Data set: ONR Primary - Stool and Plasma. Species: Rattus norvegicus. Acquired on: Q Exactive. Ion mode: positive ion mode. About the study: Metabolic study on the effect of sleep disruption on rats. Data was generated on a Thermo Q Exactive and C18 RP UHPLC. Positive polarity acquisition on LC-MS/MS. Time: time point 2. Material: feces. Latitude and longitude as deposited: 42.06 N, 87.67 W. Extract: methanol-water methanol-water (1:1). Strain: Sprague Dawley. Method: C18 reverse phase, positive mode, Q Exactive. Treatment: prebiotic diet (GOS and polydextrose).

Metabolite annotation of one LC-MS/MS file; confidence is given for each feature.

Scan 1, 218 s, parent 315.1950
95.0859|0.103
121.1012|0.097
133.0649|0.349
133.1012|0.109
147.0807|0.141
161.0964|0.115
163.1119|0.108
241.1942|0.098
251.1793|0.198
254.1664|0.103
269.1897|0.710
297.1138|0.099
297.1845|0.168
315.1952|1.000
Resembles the [M+H-H2O]+ spectrum of 7-hydroxy-1,4a-dimethyl-9-oxo-7-propan-2-yl-2,3,4,4b,5,6,10,10a-octahydrophenanthrene-1-carboxylic acid (CC(C)C1(O)C=C2C(=O)CC3C(C)(C(=O)O)CCCC3(C)C2CC1, m/z 317.2111); the precursor differs by -H2. Ion formula C20H27O3+. Treat the relationship as a lead only.

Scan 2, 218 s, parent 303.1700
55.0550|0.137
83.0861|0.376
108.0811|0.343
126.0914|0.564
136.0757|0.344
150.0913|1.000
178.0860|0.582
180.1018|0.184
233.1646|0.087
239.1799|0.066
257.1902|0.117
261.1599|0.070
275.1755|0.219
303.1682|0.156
Ion formula C17H23N2O3+; adduct and structure open. (p = 0.99)

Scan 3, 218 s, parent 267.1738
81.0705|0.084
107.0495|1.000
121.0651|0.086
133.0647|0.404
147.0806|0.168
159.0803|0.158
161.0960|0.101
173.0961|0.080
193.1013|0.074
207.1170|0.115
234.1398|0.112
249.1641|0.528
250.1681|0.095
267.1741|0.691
Ion formula probably C19H23O+. (p = 0.70)

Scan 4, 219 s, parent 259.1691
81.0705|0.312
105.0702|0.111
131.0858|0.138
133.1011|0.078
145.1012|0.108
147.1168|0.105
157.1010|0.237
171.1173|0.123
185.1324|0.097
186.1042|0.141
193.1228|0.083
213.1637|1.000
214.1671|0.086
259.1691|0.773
Likely formula C17H22O2 ([M+H]+, ion C17H23O2+). (p = 0.72).
Chance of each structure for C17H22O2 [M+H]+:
- 0.13 C=C1CCC2C(OC(=O)C23CC3C)C2C(=C)CCC12
- 0.04 C=C1CCC2C(=CCC)C(=O)OC2C2C(=C)CCC12
- 0.83 not listed

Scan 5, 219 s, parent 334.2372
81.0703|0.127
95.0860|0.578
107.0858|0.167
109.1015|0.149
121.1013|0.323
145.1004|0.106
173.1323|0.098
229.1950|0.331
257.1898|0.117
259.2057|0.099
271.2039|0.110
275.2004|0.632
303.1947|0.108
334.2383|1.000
Likely formula C20H28O3 ([M+NH4]+, ion C20H32NO3+). (p = 0.82)

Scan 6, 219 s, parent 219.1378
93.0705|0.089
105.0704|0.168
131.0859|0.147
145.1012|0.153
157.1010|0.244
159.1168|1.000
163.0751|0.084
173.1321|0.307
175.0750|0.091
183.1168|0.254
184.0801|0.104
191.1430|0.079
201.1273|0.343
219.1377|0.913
Ion formula C14H19O2+; adduct and structure open. (p = 1.00)

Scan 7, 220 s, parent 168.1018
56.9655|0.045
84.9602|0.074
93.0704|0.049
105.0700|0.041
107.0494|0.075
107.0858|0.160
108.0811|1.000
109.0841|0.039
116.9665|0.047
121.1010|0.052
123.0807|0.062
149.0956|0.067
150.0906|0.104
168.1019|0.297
Ion formula C9H14NO2+; adduct and structure open. (p = 1.00)

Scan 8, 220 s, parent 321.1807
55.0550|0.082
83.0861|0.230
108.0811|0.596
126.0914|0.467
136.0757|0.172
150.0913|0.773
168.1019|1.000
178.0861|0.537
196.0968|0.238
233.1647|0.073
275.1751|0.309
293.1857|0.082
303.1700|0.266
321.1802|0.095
Ion formula C17H25N2O4+; adduct and structure open. (p = 1.00)
